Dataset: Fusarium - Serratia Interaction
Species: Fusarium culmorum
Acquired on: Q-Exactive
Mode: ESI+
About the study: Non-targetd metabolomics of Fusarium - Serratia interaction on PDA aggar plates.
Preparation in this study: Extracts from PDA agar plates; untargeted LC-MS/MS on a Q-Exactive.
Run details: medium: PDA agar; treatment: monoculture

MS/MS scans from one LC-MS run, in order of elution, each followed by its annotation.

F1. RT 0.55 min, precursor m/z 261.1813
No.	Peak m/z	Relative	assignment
1	98.9843	68
2	118.0863	222	C5H12NO2+
3	144.1021	999	C7H14NO2+
4	229.0824	87
5	243.0979	55
Assignment: The ion is C12H25N2O4+.

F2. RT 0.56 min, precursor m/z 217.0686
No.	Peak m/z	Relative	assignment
1	106.0500	22
2	113.0713	27
3	115.0868	36
4	116.0707	38
5	154.0861	24
6	157.0973	53
7	158.0815	129
8	158.0928	23
9	171.0766	19
10	175.1198	30
11	181.0610	29
12	185.0422	354	C6H10NaO5+ loss of CH4O
13	199.0215	20
14	199.0575	71	C7H12NaO5+ loss of H2O
15	199.0718	54
16	199.1067	37
17	200.1044	44
18	217.0684	999	C7H14NaO6+ (precursor)
Assignment: Ion C7H14NaO6+, likely [M+Na]+ of C7H14O6; structure open.

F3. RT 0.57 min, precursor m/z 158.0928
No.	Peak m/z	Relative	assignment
1	98.0601	16	C5H8NO+ loss of CH4N2O
2	102.0550	15	C4H8NO2+ loss of C2H4N2
3	111.9684	18
4	112.0870	365	C5H10N3+ loss of CH2O2
5	113.0712	17	C5H9N2O+ loss of CH3NO
6	115.0867	23	C5H11N2O+ loss of HNCO
7	116.0706	30	C5H10NO2+ loss of CH2N2
8	140.0344	39
9	141.0659	27	C6H9N2O2+ loss of NH3
10	158.0927	999	C6H12N3O2+ (precursor)
Assignment: Ion C6H12N3O2+, likely [M+H]+ of C6H11N3O2; structure open.
Ranked candidates for C6H11N3O2 [M+H]+: 2-amino-5-(cyanoamino)pentanoic acid, N#CNCCCC(N)C(=O)O, p=39%; NC1=NCCCC(C(=O)O)N1, p=10%; none of these, p=51%

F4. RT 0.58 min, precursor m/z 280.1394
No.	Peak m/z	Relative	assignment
1	84.0810	54	C5H10N+
2	85.0286	51	C4H5O2+
3	86.0967	97	C5H12N+
4	87.0442	64	C4H7O2+
5	97.0285	58	C5H5O2+
6	104.1071	405	C5H14NO+
7	118.0863	211	C5H12NO2+
8	127.0391	53	C6H7O3+
9	130.0864	118	C6H12NO2+
10	196.0971	59	C10H14NO3+ loss of CH8O4
11	198.1125	118	C10H16NO3+ loss of CH6O4
12	216.1234	536	C10H18NO4+ loss of CH2O2 + H2O
13	221.0189	623
14	230.1025	178	C10H16NO5+ loss of CH6O2
15	234.1340	110	C10H20NO5+ loss of CH2O2
16	244.1181	480	C11H18NO5+ loss of 2 H2O
17	262.1287	999	C11H20NO6+ loss of H2O
18	280.1388	71	C11H22NO7+ (precursor)
Assignment: Ion C11H22NO7+, likely [M+H]+ of C11H21NO7; structure open.
Ranked candidates for C11H21NO7 [M+H]+: N-(1-Deoxy-1-fructosyl)valine, CC(C)C(NCC1(O)OC(CO)C(O)C1O)C(=O)O, p=7%; N-(1-deoxy-fructopyranos-1-yl)-valine betaine, CC(C)C(NCC1(O)OCC(O)C(O)C1O)C(=O)O, p=6%; CC(C)C(NC(C=O)C(O)C(O)C(O)CO)C(=O)O, p=5%; CC(C)C(NCC(=O)C(O)C(O)C(O)CO)C(=O)O, p=5%; none of these, p=77%

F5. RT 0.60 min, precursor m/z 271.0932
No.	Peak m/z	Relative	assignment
1	111.0555	116	C5H7N2O+
2	127.0503	30	C5H7N2O2+
3	135.0553	442	C7H7N2O+
4	147.0552	83	C8H7N2O+
5	153.0662	33	C7H9N2O2+
6	166.0977	111
7	175.0505	236	C9H7N2O2+ loss of C2H8O4
8	181.0610	61	C8H9N2O3+ loss of C3H6O3
9	182.0688	42
10	183.0766	92	C8H11N2O3+ loss of C3H4O3
11	193.0616	34	C9H9N2O3+ loss of C2H6O3
12	207.0771	86	C10H11N2O3+ loss of CH2O2 + H2O
13	211.0721	57	C9H11N2O4+ loss of C2H4O2
14	229.1299	51
15	235.0717	112	C11H11N2O4+ loss of 2 H2O
16	239.0664	71	C10H11N2O5+ loss of CH4O
17	253.0822	98	C11H13N2O5+ loss of H2O
18	271.0925	999	C11H15N2O6+ (precursor)
Assignment: The ion is C11H15N2O6+.

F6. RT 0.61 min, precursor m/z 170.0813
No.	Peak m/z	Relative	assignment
1	99.0442	39	C5H7O2+ loss of C3H5NO
2	108.0445	51	C6H6NO+ loss of C2H6O2
3	109.0523	19
4	110.0602	60	C6H8NO+ loss of C2H4O2
5	110.0714	27
6	117.0546	25	C5H9O3+ loss of C3H3N
7	122.0601	32	C7H8NO+ loss of CH4O2
8	124.0759	16
9	128.9510	18
10	134.0602	217	C8H8NO+ loss of 2 H2O
11	135.0655	24
12	152.0708	492	C8H10NO2+ loss of H2O
13	170.0814	999	C8H12NO3+ (precursor)
Assignment: The ion is C8H12NO3+.

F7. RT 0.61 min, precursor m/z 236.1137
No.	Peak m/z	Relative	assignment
1	98.0605	34
2	118.0863	39
3	130.0864	35
4	140.0710	49	C7H10NO2+ loss of C2H8O4
5	158.0818	131	C7H12NO3+ loss of C2H6O3
6	159.0654	999	C7H11O4+ loss of C2H7NO2
7	200.0928	53	C9H14NO4+ loss of 2 H2O
8	218.1022	30
Assignment: The ion is C9H18NO6+.

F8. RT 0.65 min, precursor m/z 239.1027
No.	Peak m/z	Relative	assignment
1	98.0601	259	C5H8NO+
2	123.0552	49	C6H7N2O+
3	144.0657	876	C6H10NO3+ loss of C5H5NO
4	193.0613	46	C9H9N2O3+ loss of C2H6O
5	221.0579	92
6	221.0922	73	C11H13N2O3+ loss of H2O
7	221.1113	65
8	239.1024	999	C11H15N2O4+ (precursor)
Assignment: Tentative composition C11H15N2O4+.

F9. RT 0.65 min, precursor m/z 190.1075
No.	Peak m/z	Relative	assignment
1	84.0446	108	C4H6NO+
2	84.0810	210	C5H10N+
3	88.0758	66	C4H10NO+
4	101.0598	31
5	102.0551	61	C4H8NO2+ loss of C4H8O2
6	112.0395	43	C5H6NO2+ loss of C3H10O2
7	112.0758	131	C6H10NO+ loss of C2H6O3
8	130.0500	302	C5H8NO3+ loss of C3H8O
9	130.0864	100	C6H12NO2+ loss of C2H4O2
10	144.1021	999	C7H14NO2+ loss of CH2O2
11	148.0604	54	C5H10NO4+ loss of C3H6
12	154.0865	41	C8H12NO2+ loss of 2 H2O
13	172.0608	30
14	172.0970	67	C8H14NO3+ loss of H2O
15	190.1077	188	C8H16NO4+ (precursor)
Assignment: The ion is C8H16NO4+.

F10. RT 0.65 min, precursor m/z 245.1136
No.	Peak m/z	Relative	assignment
1	121.0761	36
2	125.0710	42	C6H9N2O+
3	139.0867	63	C7H11N2O+
4	149.0712	59	C8H9N2O+ loss of C2H8O4
5	167.0818	77	C8H11N2O2+ loss of C2H6O3
6	195.0767	111	C9H11N2O3+ loss of CH6O2
7	209.0561	61
8	209.0918	33
9	213.0873	966	C9H13N2O4+ loss of CH4O
10	227.0681	33
11	227.1028	104	C10H15N2O4+ loss of H2O
12	245.1134	999	C10H17N2O5+ (precursor)
Assignment: Ion C10H17N2O5+, likely [M+H]+ of C10H16N2O5; structure open.

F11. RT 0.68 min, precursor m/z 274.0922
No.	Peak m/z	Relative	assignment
1	84.0446	180	C4H6NO+
2	97.0285	778	C5H5O2+
3	109.0285	162	C6H5O2+
4	114.0551	106	C5H8NO2+
5	127.0391	64	C6H7O3+
6	130.0500	999	C5H8NO3+
7	142.0500	186	C6H8NO3+
8	154.0501	109	C7H8NO3+
9	164.0708	121	C9H10NO2+
10	180.0657	33
11	192.0656	266	C10H10NO3+ loss of CH6O4
12	210.0759	38
13	226.0714	233	C10H12NO5+ loss of CH4O2
14	238.0712	726	C11H12NO5+ loss of 2 H2O
15	256.0815	290	C11H14NO6+ loss of H2O
16	274.0902	82	C11H16NO7+ (precursor)
Assignment: The ion is C11H16NO7+. Class: Carboxylic acids and derivatives.
Ranked candidates for C11H17NO8 [M+H-H2O]+: N-Fructosyl pyroglutamate, O=C(O)C1CCC(=O)N1CC1(O)OC(CO)C(O)C1O, p=12%; O=C(O)C1CCC(=O)N1CC1(O)OCC(O)C(O)C1O, p=7%; O=C(CN1C(=O)CCC1C(=O)O)C(O)C(O)C(O)CO, p=4%; none of these, p=77%

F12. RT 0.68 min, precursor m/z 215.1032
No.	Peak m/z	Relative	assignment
1	109.0761	74	C6H9N2+
2	121.0761	33
3	137.0710	140	C7H9N2O+ loss of C2H6O3
4	165.0661	121	C8H9N2O2+ loss of CH6O2
5	183.0766	974	C8H11N2O3+ loss of CH4O
6	197.0923	51	C9H13N2O3+ loss of H2O
7	215.1030	999	C9H15N2O4+ (precursor)
Assignment: Ion C9H15N2O4+, likely [M+H]+ of C9H14N2O4; structure open.

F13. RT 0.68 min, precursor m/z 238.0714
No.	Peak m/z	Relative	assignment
1	84.0446	158	C4H6NO+
2	84.0810	178
3	86.0603	320	C4H8NO+
4	97.0286	189	C5H5O2+
5	109.0286	804	C6H5O2+
6	114.0554	68	C5H8NO2+
7	127.1232	70
8	137.0693	158
9	148.0506	68
10	154.0500	506	C7H8NO3+ loss of C4H4O2
11	164.0711	470	C9H10NO2+ loss of C2H2O3
12	174.0766	205
13	192.0653	999	C10H10NO3+ loss of CH2O2
14	202.0975	199
15	210.0764	194	C10H12NO4+ loss of CO
16	210.1243	302
17	220.1087	730
18	238.0681	827
Assignment: The ion is C11H12NO5+.

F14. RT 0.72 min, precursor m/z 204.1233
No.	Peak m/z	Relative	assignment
1	85.0286	999	C4H5O2+
2	144.1021	42	C7H14NO2+ loss of C2H4O2
3	145.0497	168	C6H9O4+ loss of C3H9N
4	158.1178	65	C8H16NO2+ loss of CH2O2
5	204.1232	492	C9H18NO4+ (precursor)
Assignment: The ion is C9H18NO4+.

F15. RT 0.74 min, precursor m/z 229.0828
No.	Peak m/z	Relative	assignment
1	109.0397	70	C5H5N2O+
2	123.0554	236	C6H7N2O+
3	137.0346	65	C6H5N2O2+ loss of C3H8O3
4	139.0502	72	C6H7N2O2+ loss of C3H6O3
5	151.0504	410	C7H7N2O2+ loss of C2H6O3
6	153.0653	63	C7H9N2O2+ loss of C2H4O3
7	155.0455	53	C6H7N2O3+ loss of C3H6O2
8	165.0659	83	C8H9N2O2+ loss of CH2O2 + H2O
9	179.0454	188	C8H7N2O3+ loss of CH6O2
10	183.0768	50	C8H11N2O3+ loss of CH2O2
11	183.1133	44
12	184.0643	61
13	187.0719	48	C7H11N2O4+ loss of C2H2O
14	197.0558	933	C8H9N2O4+ loss of CH4O
15	197.0923	143
16	211.0721	126	C9H11N2O4+ loss of H2O
17	211.1078	220
18	229.0828	999	C9H13N2O5+ (precursor)
Assignment: Ion C9H13N2O5+, likely [M+H]+ of C9H12N2O5; structure open.

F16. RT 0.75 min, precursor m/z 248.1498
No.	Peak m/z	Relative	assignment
1	84.0446	35
2	85.0286	994	C4H5O2+
3	87.0443	54	C4H7O2+
4	103.0390	150	C4H7O3+
5	128.0707	34
6	144.1020	47	C7H14NO2+
7	145.0500	45	C6H9O4+
8	184.0606	47
9	189.0759	168	C8H13O5+ loss of C3H9N
10	216.0689	37
11	230.1023	44
12	230.1396	64	C11H20NO4+ loss of H2O
13	248.1494	999	C11H22NO5+ (precursor)
Assignment: acylcarnitine; CAR 4:0;O; C11H21NO5; [M+H]+. The places of the oxygens and of any double bond are not determined.

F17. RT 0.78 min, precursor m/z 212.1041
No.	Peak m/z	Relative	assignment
1	96.0809	15
2	125.0710	131	C6H9N2O+ loss of C3H5NO2
3	153.0659	44	C7H9N2O2+ loss of C2H5NO
4	184.1082	183	C8H14N3O2+ loss of CO
5	194.0810	17
6	195.0766	455	C9H11N2O3+ loss of NH3
7	212.1035	999	C9H14N3O3+ (precursor)
Assignment: The ion is C9H14N3O3+. Class: Carboxylic acids and derivatives.

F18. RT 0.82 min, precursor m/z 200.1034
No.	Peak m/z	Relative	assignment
1	86.0604	36	C4H8NO+
2	86.0714	23
3	87.0442	162	C4H7O2+
4	88.9684	21
5	111.0554	23
6	114.0663	247	C4H8N3O+ loss of C4H6O2
7	128.9507	60
8	135.9452	25
9	137.0712	36	C7H9N2O+ loss of CH5NO2
10	146.9616	43
11	148.9771	19
12	154.0976	580	C7H12N3O+ loss of CH2O2
13	158.9616	27
14	182.0925	616	C8H12N3O2+ loss of H2O
15	200.1030	999	C8H14N3O3+ (precursor)
Assignment: Ion C8H14N3O3+, likely [M+H]+ of C8H13N3O3; structure open.
Ranked candidates for C8H13N3O3 [M+H]+: 4-(2-imino-3-methyl-5-oxoimidazolidin-1-yl)butanoic acid, CN1CC(=O)N(CCCC(=O)O)C1=N, p=41%; CN1CC(=O)NC1=NCCCC(=O)O (in silico), p=5%; none of these, p=54%

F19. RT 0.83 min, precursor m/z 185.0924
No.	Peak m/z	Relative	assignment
1	84.9599	209
2	98.0602	31	C5H8NO+ loss of C3H5NO2
3	102.9704	31
4	114.9565	44
5	115.9641	43
6	116.9721	46
7	121.0762	22	C7H9N2+ loss of CH2O2 + H2O
8	125.0710	126	C6H9N2O+ loss of C2H4O2
9	132.9669	38
10	137.0711	66	C7H9N2O+ loss of CH4O2
11	139.0867	86	C7H11N2O+ loss of CH2O2
12	143.9970	40
13	149.0712	247	C8H9N2O+ loss of 2 H2O
14	157.0974	258	C7H13N2O2+ loss of CO
15	161.9699	25
16	162.0079	24
17	167.0818	260	C8H11N2O2+ loss of H2O
18	185.0923	999	C8H13N2O3+ (precursor)
Assignment: The ion is C8H13N2O3+.

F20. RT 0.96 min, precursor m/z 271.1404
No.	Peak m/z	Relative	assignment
1	112.0757	29	C6H10NO+
2	114.0664	120	C4H8N3O+
3	116.0708	112	C5H10NO2+
4	138.1029	37	C7H12N3+
5	139.0869	48	C7H11N2O+
6	158.0814	75	C7H12NO3+
7	166.0978	576	C8H12N3O+
8	168.1136	42	C8H14N3O+
9	184.1081	51	C8H14N3O2+ loss of C3H5NO2
10	211.1194	35	C9H15N4O2+ loss of C2H4O2
11	212.1031	31	C9H14N3O3+ loss of C2H5NO
12	225.1348	32	C10H17N4O2+ loss of CH2O2
13	229.1299	318	C9H17N4O3+ loss of C2H2O
14	253.0842	22
15	253.1303	113	C11H17N4O3+ loss of H2O
16	271.1404	999	C11H19N4O4+ (precursor)
Assignment: Ion C11H19N4O4+, likely [M+H]+ of C11H18N4O4; structure open. Class: Carboxylic acids and derivatives.
Ranked candidates for C11H18N4O4 [M+H]+: CC(=O)NC(CCCN=C1NC(=O)C(C)N1)C(=O)O (in silico), p=20%; none of these, p=80%

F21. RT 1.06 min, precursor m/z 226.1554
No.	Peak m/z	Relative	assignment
1	84.0810	66	C5H10N+
2	85.0287	78	C4H5O2+
3	125.0710	144	C6H9N2O+
4	127.0385	52
5	145.0496	74
6	148.0369	138
7	163.0602	118
8	166.0975	60	C8H12N3O+ loss of C3H8O
9	181.1339	52	C10H17N2O+ loss of CH3NO
10	203.0222	49
11	209.1288	999	C11H17N2O2+ loss of NH3
12	226.1554	631	C11H20N3O2+ (precursor)
Assignment: Tentative composition C11H20N3O2+. Class: Carboxylic acids and derivatives.
Ranked candidates for C11H19N3O2 [M+H]+: NCCCCC1NC(=O)C2CCCN2C1=O, p=24%; none of these, p=76%

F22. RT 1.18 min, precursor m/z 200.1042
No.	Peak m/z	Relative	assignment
1	86.0604	37	C4H8NO+
2	86.0713	65	C3H8N3+
3	87.0443	116	C4H7O2+
4	88.9686	57
5	114.0664	795	C4H8N3O+ loss of C4H6O2
6	128.9509	135
7	135.9457	66
8	141.0163	53
9	146.9619	118
10	153.9561	43
11	154.0971	90	C7H12N3O+ loss of CH2O2
12	158.9615	91
13	182.0926	396	C8H12N3O2+ loss of H2O
14	200.1034	999	C8H14N3O3+ (precursor)
Assignment: Ion C8H14N3O3+, likely [M+H]+ of C8H13N3O3; structure open.
Ranked candidates for C8H13N3O3 [M+H]+: 4-(2-imino-3-methyl-5-oxoimidazolidin-1-yl)butanoic acid, CN1CC(=O)N(CCCC(=O)O)C1=N, p=41%; CN1CC(=O)NC1=NCCCC(=O)O (in silico), p=5%; none of these, p=54%

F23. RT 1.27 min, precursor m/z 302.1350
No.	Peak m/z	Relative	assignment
1	110.0715	20	C5H8N3+
2	111.9321	16
3	131.0473	17
4	140.0579	16
5	146.0450	33	C5H8NO4+
6	157.0321	19
7	197.0791	41	C8H11N3O3+•
8	202.0624	23	C10H8N3O2+
9	220.0724	30	C10H10N3O3+ loss of C2H10O3
10	234.0882	60	C11H12N3O3+ loss of CH8O3
11	238.0819	26	C10H12N3O4+ loss of C2H8O2
12	252.0981	180	C11H14N3O4+ loss of CH6O2
13	256.1294	23	C11H18N3O4+ loss of CH2O2
14	266.1143	20	C12H16N3O4+ loss of 2 H2O
15	270.1085	311	C11H16N3O5+ loss of CH4O
16	274.1348	23
17	284.1242	131	C12H18N3O5+ loss of H2O
18	302.1345	999	C12H20N3O6+ (precursor)
Assignment: Ion C12H20N3O6+, likely [M+H]+ of C12H19N3O6; structure open.

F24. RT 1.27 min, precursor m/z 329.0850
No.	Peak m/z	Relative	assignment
1	118.0866	50
2	167.0317	697	C6H8NaO4+
3	185.0424	62	C6H10NaO5+
4	226.8929	35
5	264.8729	69
6	267.8119	31
7	329.0848	999	C12H18NaO9+ (precursor)
Assignment: Ion C12H18NaO9+, likely [M+Na]+ of C12H18O9; structure open.
Ranked candidates for C12H18O9 [M+Na]+: Penicitriketo, CC(=O)C1(O)C=C(OC2OC(CO)C(O)C(O)C2O)CO1, p=10%; CC1OC(CO)=C(OC2OC(CO)C(O)C(O)C2O)C1=O, p=3%; CC1=C(OC2OC(CO)C(O)C(O)C2O)C(=O)C(O)CO1 (in silico), p=3%; none of these, p=84%

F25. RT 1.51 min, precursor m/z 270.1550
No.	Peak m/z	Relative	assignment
1	85.0286	999	C4H5O2+
2	91.0390	33
3	97.0285	191	C5H5O2+
4	109.0284	110	C6H5O2+
5	127.0391	351	C6H7O3+
6	139.1233	35
7	145.0496	448	C6H9O4+
8	163.0604	46
9	193.0967	40
10	252.0974	31
11	253.1294	51	C10H21O7+ loss of NH3
12	270.1547	38	C10H24NO7+ (precursor)
Assignment: Ion C10H24NO7+, likely [M+NH4]+ of C10H20O7; structure open.

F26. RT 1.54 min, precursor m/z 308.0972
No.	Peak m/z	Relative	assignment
1	84.0447	550	C4H6NO+
2	116.0707	419	C5H10NO2+
3	158.0814	255	C7H12NO3+
4	166.0499	101	C8H8NO3+
5	174.0760	134	C7H12NO4+
6	184.0605	118	C8H10NO4+
7	186.0759	280	C8H12NO4+
8	194.0450	110	C9H8NO4+
9	199.0841	131	C9H13NO4+•
10	212.0555	224	C9H10NO5+ loss of C2H8O4
11	216.0867	244	C9H14NO5+ loss of C2H4O4
12	226.0711	290	C10H12NO5+ loss of CH6O4
13	228.0877	437	C10H14NO5+ loss of CH4O4
14	244.0823	410	C10H14NO6+ loss of CH2O2 + H2O
15	254.0651	127	C11H12NO6+ loss of 3 H2O
16	272.0759	400	C11H14NO7+ loss of 2 H2O
17	290.0866	999	C11H16NO8+ loss of H2O
18	308.0957	450	C11H18NO9+ (precursor)
Assignment: The ion is C11H18NO9+.

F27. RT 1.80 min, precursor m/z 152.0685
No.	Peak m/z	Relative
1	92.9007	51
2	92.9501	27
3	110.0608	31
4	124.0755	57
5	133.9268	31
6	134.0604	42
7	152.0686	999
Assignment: Not annotated.

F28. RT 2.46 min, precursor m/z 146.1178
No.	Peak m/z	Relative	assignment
1	86.0966	999	C5H12N+ loss of C2H4O2
2	86.9641	35
3	87.0806	179	C5H11O+ loss of C2H5NO
4	104.1071	586	C5H14NO+ loss of C2H2O
5	128.0192	42
6	128.1071	472	C7H14NO+ loss of H2O
7	146.1176	189	C7H16NO2+ (precursor)
Assignment: The ion is C7H16NO2+.

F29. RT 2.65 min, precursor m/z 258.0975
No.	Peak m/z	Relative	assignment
1	100.0758	82	C5H10NO+
2	130.0504	31
3	138.0915	740	C8H12NO+
4	166.0865	453	C9H12NO2+ loss of C2H4O4
5	168.0661	51	C8H10NO3+ loss of C3H6O3
6	184.0970	999	C9H14NO3+ loss of C2H2O3
7	212.0920	256	C10H14NO4+ loss of CH2O2
8	258.0984	152	C11H16NO6+ (precursor)
Assignment: Ion C11H16NO6+, likely [M+H]+ of C11H15NO6; structure open.
Ranked candidates for C11H15NO6 [M+H]+: 2-(3,4-dimethyl-2,5-dioxopyrrolidin-1-yl)pentanedioic acid, CC1C(=O)N(C(CCC(=O)O)C(=O)O)C(=O)C1C, p=12%; 2-(4-methyl-2,6-dioxopiperidin-1-yl)pentanedioic acid, CC1CC(=O)N(C(CCC(=O)O)C(=O)O)C(=O)C1, p=10%; O=C(O)C(=O)CCCCN1C(=O)CCC1C(=O)O (in silico), p=6%; none of these, p=72%
